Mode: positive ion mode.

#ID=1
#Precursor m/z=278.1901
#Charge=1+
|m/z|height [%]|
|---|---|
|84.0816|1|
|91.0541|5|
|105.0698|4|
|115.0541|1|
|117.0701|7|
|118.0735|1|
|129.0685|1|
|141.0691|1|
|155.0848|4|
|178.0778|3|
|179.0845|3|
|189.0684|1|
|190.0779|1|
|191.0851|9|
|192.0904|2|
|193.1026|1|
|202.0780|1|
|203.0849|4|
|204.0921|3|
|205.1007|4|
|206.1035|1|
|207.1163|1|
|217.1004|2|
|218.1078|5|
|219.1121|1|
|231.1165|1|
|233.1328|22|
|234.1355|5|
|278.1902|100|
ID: Composition C20H24N+; not identified further. Likely class: Dibenzocycloheptenes. Retention time: 237 s.
Peaks: 84.0816 C5H10N+ loss of C15H14; 91.0541 C7H7+ loss of C13H17N; 105.0698 C8H9+ loss of C12H15N; 115.0541 C9H7+ loss of C11H17N; 117.0701 C9H9+ loss of C11H15N; 155.0848 C12H11+ loss of C8H13N; 178.0778 C14H10+•; 179.0845 C14H11+ loss of C6H13N; 191.0851 C15H11+ loss of C5H13N; 204.0921 C16H12+•; 205.1007 C16H13+ loss of C4H11N; 218.1078 C17H14+•; 233.1328 C18H17+ loss of C2H7N; 278.1902 C20H24N+ precursor

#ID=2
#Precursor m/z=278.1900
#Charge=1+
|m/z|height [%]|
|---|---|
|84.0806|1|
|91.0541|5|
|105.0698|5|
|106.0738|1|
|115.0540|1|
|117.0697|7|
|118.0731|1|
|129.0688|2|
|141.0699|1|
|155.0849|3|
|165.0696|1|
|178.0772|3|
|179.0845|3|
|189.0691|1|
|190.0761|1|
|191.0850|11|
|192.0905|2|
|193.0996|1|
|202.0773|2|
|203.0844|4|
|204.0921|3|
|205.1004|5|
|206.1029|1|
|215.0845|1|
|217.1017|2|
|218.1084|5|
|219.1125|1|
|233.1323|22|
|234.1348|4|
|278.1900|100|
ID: Composition C20H24N+; not identified further. Likely class: Dibenzocycloheptenes. Retention time: 238 s.
Peaks: 84.0806 C5H10N+ loss of C15H14; 91.0541 C7H7+ loss of C13H17N; 105.0698 C8H9+ loss of C12H15N; 115.0540 C9H7+ loss of C11H17N; 117.0697 C9H9+ loss of C11H15N; 129.0688 C10H9+ loss of C10H15N; 155.0849 C12H11+ loss of C8H13N; 178.0772 C14H10+•; 179.0845 C14H11+ loss of C6H13N; 191.0850 C15H11+ loss of C5H13N; 204.0921 C16H12+•; 205.1004 C16H13+ loss of C4H11N; 218.1084 C17H14+•; 233.1323 C18H17+ loss of C2H7N; 278.1900 C20H24N+ precursor

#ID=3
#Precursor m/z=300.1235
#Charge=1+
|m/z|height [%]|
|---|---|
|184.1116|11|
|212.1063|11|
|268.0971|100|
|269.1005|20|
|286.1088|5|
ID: C17H18NO4+; most likely C17H17NO4 as [M+H]+. No structure assigned. Likely class: Coumarins and derivatives. Retention time: 266 s.
Ranked candidates for C17H17NO4 [M+H]+: COC(=O)c1cc2cc3c4c(c2oc1=O)CCCN4CCC3 (in silico): 0.20; other: 0.80
Peaks: 184.1116 C13H14N+ loss of C4H4O4; 212.1063 C14H14NO+ loss of C3H4O3; 268.0971 C16H14NO3+ loss of CH4O

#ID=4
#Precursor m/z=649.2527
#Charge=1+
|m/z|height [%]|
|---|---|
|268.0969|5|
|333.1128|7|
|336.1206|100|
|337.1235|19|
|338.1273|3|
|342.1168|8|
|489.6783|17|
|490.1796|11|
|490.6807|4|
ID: Composition C36H38N2NaO8+; not identified further. Retention time: 289 s.
Peaks: 268.0969 C16H14NO3+; 333.1128 C21H17O4+; 336.1206 C18H19NNaO4+; 490.1796 C35H24NO2+ loss of CH14NNaO6

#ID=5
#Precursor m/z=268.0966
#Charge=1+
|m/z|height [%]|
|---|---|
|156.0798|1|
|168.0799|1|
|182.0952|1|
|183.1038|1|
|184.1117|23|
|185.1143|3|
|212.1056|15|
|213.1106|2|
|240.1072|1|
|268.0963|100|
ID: Composition C16H14NO3+; not identified further. Likely class: Coumarins and derivatives. Retention time: 289 s.
Peaks: 156.0798 C11H10N+ loss of C5H4O3; 168.0799 C12H10N+ loss of C4H4O3; 184.1117 C13H14N+ loss of C3O3; 212.1056 C14H14NO+ loss of C2O2; 268.0963 C16H14NO3+ precursor

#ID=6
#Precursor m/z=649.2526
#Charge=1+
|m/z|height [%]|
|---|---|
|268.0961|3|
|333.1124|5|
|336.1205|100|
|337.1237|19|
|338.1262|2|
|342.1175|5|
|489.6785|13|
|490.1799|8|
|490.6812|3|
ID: Composition C36H38N2NaO8+; not identified further. Retention time: 290 s.
Peaks: 333.1124 C21H17O4+; 336.1205 C18H19NNaO4+; 342.1175 C15H20NO8+; 490.1799 C35H24NO2+ loss of CH14NNaO6

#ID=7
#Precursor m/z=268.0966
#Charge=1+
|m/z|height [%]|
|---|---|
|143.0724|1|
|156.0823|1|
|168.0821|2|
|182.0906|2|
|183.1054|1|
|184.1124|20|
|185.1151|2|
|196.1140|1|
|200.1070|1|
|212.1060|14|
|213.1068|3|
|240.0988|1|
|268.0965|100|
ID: Composition C16H14NO3+; not identified further. Likely class: Coumarins and derivatives. Retention time: 290 s.
Ranked candidates for C16H15NO4 [M+H-H2O]+: Coumarin 343, O=C(O)c1cc2cc3c4c(c2oc1=O)CCCN4CCC3: 0.30; other: 0.70
Peaks: 184.1124 C13H14N+ loss of C3O3; 212.1060 C14H14NO+ loss of C2O2; 268.0965 C16H14NO3+ precursor

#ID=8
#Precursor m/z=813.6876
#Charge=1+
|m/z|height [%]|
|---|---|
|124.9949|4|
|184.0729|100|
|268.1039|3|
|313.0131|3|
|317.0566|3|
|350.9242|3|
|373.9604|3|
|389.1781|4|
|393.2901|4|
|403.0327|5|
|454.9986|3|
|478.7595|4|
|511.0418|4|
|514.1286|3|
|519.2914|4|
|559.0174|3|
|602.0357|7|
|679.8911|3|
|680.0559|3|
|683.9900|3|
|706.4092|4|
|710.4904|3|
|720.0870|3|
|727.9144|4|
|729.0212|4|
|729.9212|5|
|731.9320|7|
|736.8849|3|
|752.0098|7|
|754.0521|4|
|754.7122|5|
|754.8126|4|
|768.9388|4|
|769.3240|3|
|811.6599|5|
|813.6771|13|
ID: Lipid: SM 42:2;O2 (C47H93N2O6P, [M+H]+). Retention time: 295 s.
Peaks: 184.0729 C5H15NO4P+; 813.6771 C47H94N2O6P+ precursor
